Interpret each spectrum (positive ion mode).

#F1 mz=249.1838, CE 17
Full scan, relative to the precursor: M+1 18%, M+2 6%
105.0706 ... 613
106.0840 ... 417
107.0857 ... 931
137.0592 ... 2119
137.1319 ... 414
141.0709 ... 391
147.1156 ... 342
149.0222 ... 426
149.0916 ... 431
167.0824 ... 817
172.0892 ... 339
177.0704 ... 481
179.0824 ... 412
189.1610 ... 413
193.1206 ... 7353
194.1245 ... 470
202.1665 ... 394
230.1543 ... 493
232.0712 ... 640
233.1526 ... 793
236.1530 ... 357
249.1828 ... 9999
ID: Ion formula C16H25O2+; adduct and structure open. Estimated probability 0.98. Eluted at 6.7 min.
Annotated peaks: 107.0857: C8H11+; 137.0592: C8H9O2+; 137.1319: C10H17+; 147.1156: C11H15+; 193.1206: C12H17O2+; 233.1526: C15H21O2+; 249.1828: C16H25O2+ (precursor)

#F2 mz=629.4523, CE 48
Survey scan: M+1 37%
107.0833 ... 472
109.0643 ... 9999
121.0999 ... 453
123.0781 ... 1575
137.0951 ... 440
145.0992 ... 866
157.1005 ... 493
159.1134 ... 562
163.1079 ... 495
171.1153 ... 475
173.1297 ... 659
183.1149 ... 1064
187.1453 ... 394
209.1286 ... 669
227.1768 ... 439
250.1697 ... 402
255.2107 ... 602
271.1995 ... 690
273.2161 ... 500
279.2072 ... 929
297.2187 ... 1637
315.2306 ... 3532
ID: Ion formula C42H61O4+; adduct and structure open. Likely class: Steroids and steroid derivatives. Estimated probability 1.00. Eluted at 6.8 min.
Annotated peaks: 109.0643: C7H9O+; 121.0999: C9H13+; 137.0951: C9H13O+; 157.1005: C12H13+; 171.1153: C13H15+; 183.1149: C14H15+; 227.1768: C17H23+; 297.2187: C21H29O+; 315.2306: C21H31O2+
Structure candidates for C21H30O2 [2M+H]+, most likely first: progesterone, CC(=O)C1CCC2C3CCC4=CC(=O)CCC4(C)C3CCC12C (30%); CC(=O)C1CCC2C1CCC1(C)C2CCC2=CC(=O)CCC21C (10%); CC1OC12CCC1C3CCC4=CC(=O)CCC4(C)C3CCC12C (6%); C=C1CCC(O)CC1=CC=C1CCCC2(C)C(C(C)=O)CCC12 (6%); CC(=O)C1CCC2C3CCC4=CCC(=O)CC4(C)C3CCC12C (4%); other (44%)

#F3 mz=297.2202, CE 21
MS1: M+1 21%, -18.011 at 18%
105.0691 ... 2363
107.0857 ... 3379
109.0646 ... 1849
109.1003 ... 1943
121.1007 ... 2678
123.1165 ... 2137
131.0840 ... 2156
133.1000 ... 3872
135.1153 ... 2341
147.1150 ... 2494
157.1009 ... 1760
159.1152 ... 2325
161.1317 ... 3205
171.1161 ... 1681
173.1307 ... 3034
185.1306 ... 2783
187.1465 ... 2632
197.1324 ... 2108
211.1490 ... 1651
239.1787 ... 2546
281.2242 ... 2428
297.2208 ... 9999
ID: Ion formula C21H29O+; adduct and structure open. Estimated probability 1.00. Eluted at 6.7 min.
Annotated peaks: 105.0691: C8H9+; 107.0857: C8H11+; 109.0646: C7H9O+; 109.1003: C8H13+; 121.1007: C9H13+; 123.1165: C9H15+; 131.0840: C10H11+; 133.1000: C10H13+; 135.1153: C10H15+; 147.1150: C11H15+; 157.1009: C12H13+; 159.1152: C12H15+; 161.1317: C12H17+; 171.1161: C13H15+; 173.1307: C13H17+; 185.1306: C14H17+; 187.1465: C14H19+; 239.1787: C18H23+; 297.2208: C21H29O+ (precursor)
Structure candidates, most likely first: 16-Dehydropregnenolone, CC(=O)C1=CCC2C3CC=C4CC(O)CCC4(C)C3CCC12C as [M+H-H2O]+ (26%); C#CC1CCC2(C)C(=CCC3C4CCC(=O)C4(C)CCC32)C1 as [M+H]+ (4%); CC=C1CCC2C3CC=C4C=CCCC4(C)C3C(=O)CC12C as [M+H]+ (3%); other (67%)

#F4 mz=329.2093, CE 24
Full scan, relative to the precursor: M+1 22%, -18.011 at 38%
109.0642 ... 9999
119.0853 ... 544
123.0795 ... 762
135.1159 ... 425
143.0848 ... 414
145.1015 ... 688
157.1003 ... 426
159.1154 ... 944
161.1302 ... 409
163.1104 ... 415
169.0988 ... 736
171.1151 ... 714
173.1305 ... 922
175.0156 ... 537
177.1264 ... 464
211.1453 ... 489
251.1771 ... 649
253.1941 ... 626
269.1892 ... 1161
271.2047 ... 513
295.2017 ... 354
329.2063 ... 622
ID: Ion C21H29O3+, likely [M+H]+ of C21H28O3; structure open. Likely class: Steroids and steroid derivatives. Estimated probability 0.75. Eluted at 6.6 min.
Annotated peaks: 109.0642: C7H9O+; 119.0853: C9H11+; 123.0795: C8H11O+; 135.1159: C10H15+; 143.0848: C11H11+; 157.1003: C12H13+; 159.1154: C12H15+; 163.1104: C11H15O+; 171.1151: C13H15+; 173.1305: C13H17+; 177.1264: C12H17O+; 251.1771: C19H23+; 253.1941: C19H25+; 269.1892: C19H25O+; 271.2047: C19H27O+; 329.2063: C21H29O3+ (precursor)
Structure candidates, most likely first: CC(=O)C12OC1CC1C3CCC4=CC(=O)CCC4(C)C3CCC12C as [M+H]+ (22%); CC12CCC(=O)C=C1CCC1C2CCC2(C)C1CCC21OCC1=O as [M+H]+ (12%); CC(=O)C1(OO)CCC2C3CCC4=CC(=O)CCC4(C)C3CCC21C as [M+H-H2O]+ (6%); 21-Hydroxypregna-4,16-diene-3,20-dione, CC12CCC(=O)C=C1CCC1C2CCC2(C)C(C(=O)CO)=CCC12 as [M+H]+ (5%); other (55%)

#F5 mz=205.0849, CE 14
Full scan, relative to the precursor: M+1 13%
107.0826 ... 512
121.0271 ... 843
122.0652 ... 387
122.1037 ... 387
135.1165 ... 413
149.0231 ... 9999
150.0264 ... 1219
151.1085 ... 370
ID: Ion formula C12H13O3+; adduct and structure open. Estimated probability 0.99. Eluted at 6.9 min.
Annotated peaks: 121.0271: C7H5O2+; 149.0231: C8H5O3+

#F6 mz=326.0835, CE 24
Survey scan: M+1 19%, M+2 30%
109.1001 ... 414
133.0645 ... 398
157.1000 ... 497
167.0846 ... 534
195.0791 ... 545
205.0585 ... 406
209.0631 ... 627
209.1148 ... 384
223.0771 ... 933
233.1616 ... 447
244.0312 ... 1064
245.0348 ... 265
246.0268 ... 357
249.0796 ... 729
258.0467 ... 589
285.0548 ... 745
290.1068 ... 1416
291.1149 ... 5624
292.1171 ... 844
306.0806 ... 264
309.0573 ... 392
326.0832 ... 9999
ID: Level 3: C18H13ClFN3 | [M+H]+ | Midazolam or isomer | Cc1ncc2n1-c1ccc(Cl)cc1C(c1ccccc1F)=NC2. Eluted at 6.5 min.
Annotated peaks: 209.0631: C14H8FN+•; 223.0771: C15H10FN+•; 244.0312: C14H8ClFN+; 249.0796: C16H10FN2+; 258.0467: C15H10ClFN+; 290.1068: C18H13FN3+; 291.1149: C18H14FN3+•; 309.0573: C18H11ClFN2+; 326.0832: C18H14ClFN3+ (precursor)

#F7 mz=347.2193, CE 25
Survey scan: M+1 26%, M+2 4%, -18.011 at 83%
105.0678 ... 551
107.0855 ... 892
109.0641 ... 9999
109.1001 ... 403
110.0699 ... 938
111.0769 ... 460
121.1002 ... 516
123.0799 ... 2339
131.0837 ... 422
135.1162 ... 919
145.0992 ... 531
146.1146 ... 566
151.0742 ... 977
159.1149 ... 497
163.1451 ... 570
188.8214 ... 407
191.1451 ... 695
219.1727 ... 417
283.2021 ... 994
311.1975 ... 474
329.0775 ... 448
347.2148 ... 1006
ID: Ion C21H31O4+, likely [M+H]+ of C21H30O4; structure open. Estimated probability 0.97. Eluted at 6.4 min.
Annotated peaks: 107.0855: C8H11+; 109.0641: C7H9O+; 109.1001: C8H13+; 121.1002: C9H13+; 123.0799: C8H11O+; 135.1162: C10H15+; 151.0742: C9H11O2+; 159.1149: C12H15+; 219.1727: C15H23O+; 311.1975: C21H27O2+
Structure candidates for C21H30O4 [M+H]+, most likely first: CC12CCC(=O)C=C1CCC1C2CCC2(C)C(C(=O)C(O)O)CCC12 (7%); CC(=O)C1C(O)(O)CC2C3CCC4=CC(=O)CCC4(C)C3CCC21C (5%); 18-Hydroxy-11-deoxycorticosterone, CC12CCC(=O)C=C1CCC1C2CCC2(CO)C(C(=O)CO)CCC12 (4%); Algestone, CC(=O)C1(O)C(O)CC2C3CCC4=CC(=O)CCC4(C)C3CCC21C (3%); other (81%)

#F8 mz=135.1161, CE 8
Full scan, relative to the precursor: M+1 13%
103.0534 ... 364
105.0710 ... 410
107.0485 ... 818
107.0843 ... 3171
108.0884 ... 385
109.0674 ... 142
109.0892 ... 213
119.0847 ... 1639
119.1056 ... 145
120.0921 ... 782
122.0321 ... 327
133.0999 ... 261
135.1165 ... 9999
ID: Ion formula C10H15+; adduct and structure open. Estimated probability 1.00. Eluted at 6.6 min.
Annotated peaks: 107.0843: C8H11+; 119.0847: C9H11+; 120.0921: C9H12+•; 135.1165: C10H15+ (precursor)
Structure candidates, most likely first: Carveol, C=C(C)C1CC=C(C)C(O)C1 as [M+H-H2O]+ (12%); Pinocarveol, C=C1C(O)CC2CC1C2(C)C as [M+H-H2O]+ (7%); Myrtenol, CC1(C)C2CC=C(CO)C1C2 as [M+H-H2O]+ (6%); p-Mentha-1,3,8-triene, C=C(C)C1=CC=C(C)CC1 as [M+H]+ (4%); C=C(C)C1CCC(C)=CC1O as [M+H-H2O]+ (4%); other (67%)

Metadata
Organism: Homo sapiens
Mass spectrometer: Agilent 6550 QTOF
Sample metadata: method: RPLC positive mode; material: follicular fluid; sample source: Follicular fluid; fertility status: Control
Study: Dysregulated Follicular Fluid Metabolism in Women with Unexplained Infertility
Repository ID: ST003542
